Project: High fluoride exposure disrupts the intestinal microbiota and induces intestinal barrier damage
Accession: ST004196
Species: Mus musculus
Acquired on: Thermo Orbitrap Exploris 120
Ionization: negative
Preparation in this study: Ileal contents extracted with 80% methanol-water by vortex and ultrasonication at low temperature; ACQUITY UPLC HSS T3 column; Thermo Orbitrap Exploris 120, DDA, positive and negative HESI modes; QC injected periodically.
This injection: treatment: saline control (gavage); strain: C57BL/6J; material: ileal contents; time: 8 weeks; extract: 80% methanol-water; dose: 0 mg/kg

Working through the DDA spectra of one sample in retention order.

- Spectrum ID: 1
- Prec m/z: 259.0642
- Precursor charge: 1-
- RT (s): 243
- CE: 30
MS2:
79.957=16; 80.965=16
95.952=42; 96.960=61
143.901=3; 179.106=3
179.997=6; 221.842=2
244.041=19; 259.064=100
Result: C11H15O5S-; most likely C11H16O5S as [M-H]-. No structure assigned. Estimated probability 1.00.
Fragment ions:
80.965 HO3S-
96.960 HO4S-
179.106 C11H15O2-
244.041 C10H12O5S-•
259.064 C11H15O5S- (precursor)

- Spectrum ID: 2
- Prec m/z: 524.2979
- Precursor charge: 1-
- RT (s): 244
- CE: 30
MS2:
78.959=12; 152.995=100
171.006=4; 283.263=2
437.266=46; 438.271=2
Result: [M-H]- of LPS 18:0, C24H48NO9P; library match, given at the level the spectrum supports.
Fragment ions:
78.959 O3P-
152.995 C3H6O5P-
171.006 C3H8O6P-
283.263 C18H35O2-
437.266 C21H42O7P-

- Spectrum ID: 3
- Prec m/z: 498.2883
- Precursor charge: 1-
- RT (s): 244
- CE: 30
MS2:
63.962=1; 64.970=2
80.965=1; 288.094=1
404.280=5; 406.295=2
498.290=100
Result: C26H44NO6S-; most likely C26H45NO6S as [M-H]-. No structure assigned. Class: Steroids and steroid derivatives. Estimated probability 0.96.
Chance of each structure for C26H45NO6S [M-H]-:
CC(CCC(=O)NCCS(=O)O)C1CCC2C3C(O)CC4CC(O)CCC4(C)C3CC(O)C12C, p=11%
CCS(=O)(=O)NC1CC2CC(O)CCC2(C)C2CC(O)C3(C)C(C(C)CCC(=O)O)CCC3C12 (in silico), p=4%
not listed, p=85%
Fragment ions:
64.970 HO2S-
80.965 HO3S-
404.280 C24H38NO4-
406.295 C24H40NO4-
498.290 C26H44NO6S- (precursor)

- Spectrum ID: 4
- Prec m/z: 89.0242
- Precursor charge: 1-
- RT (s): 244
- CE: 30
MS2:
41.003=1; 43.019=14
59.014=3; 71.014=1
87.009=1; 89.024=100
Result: Composition C3H5O3-; not identified further. Estimated probability 1.00.
Fragment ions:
41.003 C2HO-
43.019 C2H3O-
59.014 C2H3O2-
71.014 C3H3O2-
89.024 C3H5O3- (precursor)

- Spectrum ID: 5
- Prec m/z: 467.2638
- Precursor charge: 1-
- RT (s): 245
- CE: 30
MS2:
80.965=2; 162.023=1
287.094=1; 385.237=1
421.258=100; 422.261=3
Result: Composition C25H39O8-; not identified further. Estimated probability 1.00.
Fragment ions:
421.258 C24H37O6-

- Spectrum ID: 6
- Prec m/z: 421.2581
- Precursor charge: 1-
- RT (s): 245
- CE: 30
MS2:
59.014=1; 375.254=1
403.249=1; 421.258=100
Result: Composition C24H37O6-; not identified further. Estimated probability 0.99.
Fragment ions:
59.014 C2H3O2-
375.254 C23H35O4-
403.249 C24H35O5-
421.258 C24H37O6- (precursor)

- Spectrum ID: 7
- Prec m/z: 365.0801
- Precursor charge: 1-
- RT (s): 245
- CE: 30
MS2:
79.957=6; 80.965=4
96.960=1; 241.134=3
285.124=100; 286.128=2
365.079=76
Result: C16H17N2O6S-; most likely C16H18N2O6S as [M-H]-. No structure assigned. Estimated probability 0.96.
Fragment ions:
80.965 HO3S-
285.124 C16H17N2O3-
365.079 C16H17N2O6S- (precursor)

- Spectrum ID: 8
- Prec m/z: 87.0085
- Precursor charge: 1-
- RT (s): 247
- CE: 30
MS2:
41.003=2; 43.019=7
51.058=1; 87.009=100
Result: Composition C3H3O3-; not identified further. Estimated probability 1.00.
Fragment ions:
41.003 C2HO-
43.019 C2H3O-
87.009 C3H3O3- (precursor)

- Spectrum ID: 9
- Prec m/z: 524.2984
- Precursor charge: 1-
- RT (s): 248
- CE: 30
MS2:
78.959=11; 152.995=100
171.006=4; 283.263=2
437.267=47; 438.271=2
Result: LPS 18:0, C24H48NO9P, [M-H]- (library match). Branching and the place of the chain on the backbone are not determined. Class: lysophosphatidylserine.
Fragment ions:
78.959 O3P-
152.995 C3H6O5P-
171.006 C3H8O6P-
283.263 C18H35O2-
437.267 C21H42O7P-

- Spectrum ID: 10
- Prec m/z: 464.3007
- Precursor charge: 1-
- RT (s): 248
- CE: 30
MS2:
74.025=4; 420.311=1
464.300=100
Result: glycocholic acid, CC(CCC(=O)NCC(=O)O)C1CCC2C3C(O)CC4CC(O)CCC4(C)C3CC(O)C12C or a close isomer (C26H43NO6, [M-H]-). Estimated probability 0.95.
Chance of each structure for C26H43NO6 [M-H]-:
glycocholic acid, CC(CCC(=O)NCC(=O)O)C1CCC2C3C(O)CC4CC(O)CCC4(C)C3CC(O)C12C, p=36%
glycohyocholic acid, CC(CCC(=O)NCC(=O)O)C1CCC2C3C(O)C(O)C4CC(O)CCC4(C)C3CCC12C, p=17%
CC(CCC(=O)NCC(=O)O)C1CCC2C3CC(O)C4CC(O)CCC4(C)C3CC(O)C12C, p=11%
CC(CCC(=O)NCC(=O)O)C1CCC2C3(O)CCC4CC(O)CCC4(C)C3CC(O)C12C, p=9%
not listed, p=27%
Fragment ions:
74.025 C2H4NO2-
420.311 C25H42NO4-
464.300 C26H42NO6- (precursor)

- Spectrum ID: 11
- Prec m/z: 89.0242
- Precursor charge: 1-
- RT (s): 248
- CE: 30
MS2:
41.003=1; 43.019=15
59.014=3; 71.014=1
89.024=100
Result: Composition C3H5O3-; not identified further. Estimated probability 1.00.
Fragment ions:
41.003 C2HO-
43.019 C2H3O-
59.014 C2H3O2-
71.014 C3H3O2-
89.024 C3H5O3- (precursor)

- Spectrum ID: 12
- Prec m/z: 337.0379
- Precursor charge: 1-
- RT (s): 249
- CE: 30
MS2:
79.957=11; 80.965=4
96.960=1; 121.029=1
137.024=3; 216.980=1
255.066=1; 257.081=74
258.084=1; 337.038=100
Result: C15H13O7S-; most likely C15H14O7S as [M-H]-. No structure assigned. Estimated probability 0.98.
Fragment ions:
80.965 HO3S-
257.081 C15H13O4-
337.038 C15H13O7S- (precursor)

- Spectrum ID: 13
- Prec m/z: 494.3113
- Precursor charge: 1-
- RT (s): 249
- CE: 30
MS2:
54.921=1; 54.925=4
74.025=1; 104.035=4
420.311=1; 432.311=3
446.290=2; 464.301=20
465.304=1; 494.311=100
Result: Composition C27H44NO7-; not identified further. Estimated probability 1.00.
Fragment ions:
74.025 C2H4NO2-
104.035 C3H6NO3-
420.311 C25H42NO4-
432.311 C26H42NO4-
446.290 C26H40NO5-
464.301 C26H42NO6-
494.311 C27H44NO7- (precursor)

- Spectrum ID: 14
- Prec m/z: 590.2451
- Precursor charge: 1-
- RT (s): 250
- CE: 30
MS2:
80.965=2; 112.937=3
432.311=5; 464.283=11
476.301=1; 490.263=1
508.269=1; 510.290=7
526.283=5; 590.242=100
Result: C27H44NO9S2-; most likely C27H45NO9S2 as [M-H]-. No structure assigned. Class: Steroids and steroid derivatives. Estimated probability 0.93.
Chance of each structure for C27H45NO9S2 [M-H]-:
CC(CCC(=O)O)C1CCC2C3C(O)CC4CC(NC(CSS(=O)(=O)O)C(=O)O)CCC4(C)C3CC(O)C12C (in silico), p=9%
CC(CCC(=O)NC(CSS(=O)(=O)O)C(=O)O)C1CCC2C3C(O)CC4CC(O)CCC4(C)C3CC(O)C12C (in silico), p=4%
not listed, p=87%
Fragment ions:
80.965 HO3S-
112.937 HO3S2-
432.311 C26H42NO4-
464.283 C26H42NO4S-
476.301 C27H42NO6-
490.263 C27H40NO5S-
526.283 C27H44NO7S-
590.242 C27H44NO9S2- (precursor)

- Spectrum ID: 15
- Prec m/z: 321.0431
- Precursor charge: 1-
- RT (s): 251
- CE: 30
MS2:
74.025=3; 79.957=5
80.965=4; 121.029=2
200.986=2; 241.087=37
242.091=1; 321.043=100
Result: C15H13O6S-; most likely C15H14O6S as [M-H]-. No structure assigned. Estimated probability 0.99.
Chance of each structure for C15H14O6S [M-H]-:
O=S(=O)(O)Oc1ccc(C2COc3cc(O)ccc3C2)cc1, p=44%
O=S(=O)(O)Oc1ccc2c(c1)OCC(c1ccc(O)cc1)C2 (in silico), p=3%
not listed, p=53%
Fragment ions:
80.965 HO3S-
121.029 C7H5O2-
200.986 C7H5O5S-
241.087 C15H13O3-
321.043 C15H13O6S- (precursor)

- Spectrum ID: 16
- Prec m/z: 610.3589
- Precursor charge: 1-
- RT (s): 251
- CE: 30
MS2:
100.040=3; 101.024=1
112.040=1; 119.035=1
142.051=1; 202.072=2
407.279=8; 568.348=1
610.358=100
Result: Composition C32H52NO10-; not identified further. Class: Steroids and steroid derivatives. Estimated probability 1.00.
Fragment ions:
100.040 C4H6NO2-
101.024 C4H5O3-
112.040 C5H6NO2-
119.035 C4H7O4-
142.051 C6H8NO3-
202.072 C8H12NO5-
407.279 C24H39O5-
568.348 C30H50NO9-
610.358 C32H52NO10- (precursor)

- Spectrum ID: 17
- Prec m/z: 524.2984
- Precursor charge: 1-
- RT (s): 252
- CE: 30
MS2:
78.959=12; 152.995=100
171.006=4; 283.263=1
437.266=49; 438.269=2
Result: C24H48NO9P, seen as [M-H]-: LPS 18:0.
Fragment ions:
78.959 O3P-
152.995 C3H6O5P-
171.006 C3H8O6P-
283.263 C18H35O2-
437.266 C21H42O7P-

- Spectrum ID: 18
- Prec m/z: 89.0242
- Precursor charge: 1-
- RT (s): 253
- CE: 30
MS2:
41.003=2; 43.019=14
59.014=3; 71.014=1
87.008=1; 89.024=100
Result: Composition C3H5O3-; not identified further. Estimated probability 1.00.
Fragment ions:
41.003 C2HO-
43.019 C2H3O-
59.014 C2H3O2-
71.014 C3H3O2-
89.024 C3H5O3- (precursor)

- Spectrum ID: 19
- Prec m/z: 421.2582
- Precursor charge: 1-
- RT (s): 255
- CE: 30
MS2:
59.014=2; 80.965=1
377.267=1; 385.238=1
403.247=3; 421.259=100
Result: Composition C24H37O6-; not identified further. Estimated probability 0.99.
Fragment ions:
59.014 C2H3O2-
385.238 C24H33O4-
403.247 C24H35O5-
421.259 C24H37O6- (precursor)

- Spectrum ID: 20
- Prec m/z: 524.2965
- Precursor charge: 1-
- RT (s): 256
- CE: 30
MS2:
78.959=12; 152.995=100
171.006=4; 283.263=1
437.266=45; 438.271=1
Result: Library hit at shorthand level: LPS 18:0 | C24H48NO9P | [M-H]-. Belongs to lysophosphatidylserine.
Fragment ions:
78.959 O3P-
152.995 C3H6O5P-
171.006 C3H8O6P-
283.263 C18H35O2-
437.266 C21H42O7P-

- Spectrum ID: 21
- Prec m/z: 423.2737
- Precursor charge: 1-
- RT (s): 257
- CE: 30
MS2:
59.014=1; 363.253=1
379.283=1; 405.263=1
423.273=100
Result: Composition C24H39O6-; not identified further. Estimated probability 1.00.
Fragment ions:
59.014 C2H3O2-
363.253 C22H35O4-
405.263 C24H37O5-
423.273 C24H39O6- (precursor)

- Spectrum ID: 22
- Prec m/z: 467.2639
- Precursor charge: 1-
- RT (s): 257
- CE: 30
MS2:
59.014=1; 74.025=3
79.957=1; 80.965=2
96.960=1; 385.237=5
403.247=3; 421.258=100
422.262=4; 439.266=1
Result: Composition C25H39O8-; not identified further. Class: Steroids and steroid derivatives. Estimated probability 1.00.
Fragment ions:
385.237 C24H33O4-
421.258 C24H37O6-

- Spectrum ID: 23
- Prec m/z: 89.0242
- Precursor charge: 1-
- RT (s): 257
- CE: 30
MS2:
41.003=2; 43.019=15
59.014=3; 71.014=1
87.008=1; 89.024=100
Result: Composition C3H5O3-; not identified further. Estimated probability 1.00.
Fragment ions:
41.003 C2HO-
43.019 C2H3O-
59.014 C2H3O2-
71.014 C3H3O2-
89.024 C3H5O3- (precursor)

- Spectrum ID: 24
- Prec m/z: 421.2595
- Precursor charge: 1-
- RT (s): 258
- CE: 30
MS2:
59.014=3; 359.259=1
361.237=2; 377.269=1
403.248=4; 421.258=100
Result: Composition C24H37O6-; not identified further. Estimated probability 1.00.
Fragment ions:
59.014 C2H3O2-
359.259 C23H35O3-
361.237 C22H33O4-
377.269 C23H37O4-
403.248 C24H35O5-
421.258 C24H37O6- (precursor)

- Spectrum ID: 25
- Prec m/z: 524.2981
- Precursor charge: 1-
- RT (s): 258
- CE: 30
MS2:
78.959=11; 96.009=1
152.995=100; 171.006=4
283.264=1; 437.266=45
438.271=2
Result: C24H48NO9P, seen as [M-H]-: LPS 18:0. The spectrum gives chain length, not branching or attachment site. Class: lysophosphatidylserine.
Fragment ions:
78.959 O3P-
152.995 C3H6O5P-
171.006 C3H8O6P-
283.264 C18H35O2-
437.266 C21H42O7P-

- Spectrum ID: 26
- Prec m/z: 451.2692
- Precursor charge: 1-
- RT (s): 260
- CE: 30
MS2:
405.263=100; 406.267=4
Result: Composition C25H39O7-; not identified further. Class: Steroids and steroid derivatives. Estimated probability 1.00.
Fragment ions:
405.263 C24H37O5-

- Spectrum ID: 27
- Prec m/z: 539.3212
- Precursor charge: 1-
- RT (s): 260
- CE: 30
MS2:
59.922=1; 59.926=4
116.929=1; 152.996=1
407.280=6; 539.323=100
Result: Composition C29H47O9-; not identified further. Estimated probability 0.97.
Fragment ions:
407.280 C24H39O5-
539.323 C29H47O9- (precursor)

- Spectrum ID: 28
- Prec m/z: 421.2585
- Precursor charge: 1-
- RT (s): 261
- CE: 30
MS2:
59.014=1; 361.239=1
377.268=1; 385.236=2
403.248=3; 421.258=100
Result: Composition C24H37O6-; not identified further. Estimated probability 0.99.
Fragment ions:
59.014 C2H3O2-
377.268 C23H37O4-
403.248 C24H35O5-
421.258 C24H37O6- (precursor)

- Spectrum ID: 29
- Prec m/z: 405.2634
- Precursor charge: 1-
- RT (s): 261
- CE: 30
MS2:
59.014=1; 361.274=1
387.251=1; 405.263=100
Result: C24H37O5-; most likely C24H38O5 as [M-H]-. No structure assigned. Estimated probability 0.98.
Chance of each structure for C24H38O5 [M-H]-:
3-Dehydrocholic acid, CC(CCC(=O)O)C1CCC2C3C(O)CC4CC(=O)CCC4(C)C3CC(O)C12C, p=11%
C=CCCC=CC=CCCCCCCC1CCC(C2CCC(CC(=O)O)OO2)O1, p=7%
CC12CCC(O)CC1CCC1C2CCC2(C)C(C(CCC(=O)O)C(=O)O)CCC12 (in silico), p=5%
CC(CCC(=O)O)C1CCC2C3C(O)CC4CC(O)CCC4(C)C3C(=O)CC12C, p=3%
not listed, p=74%
Fragment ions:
59.014 C2H3O2-
361.274 C23H37O3-
405.263 C24H37O5- (precursor)

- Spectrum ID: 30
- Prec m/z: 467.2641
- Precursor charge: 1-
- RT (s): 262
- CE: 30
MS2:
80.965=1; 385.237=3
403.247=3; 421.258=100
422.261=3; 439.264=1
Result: Composition C25H39O8-; not identified further. Class: Steroids and steroid derivatives. Estimated probability 1.00.
Fragment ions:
421.258 C24H37O6-
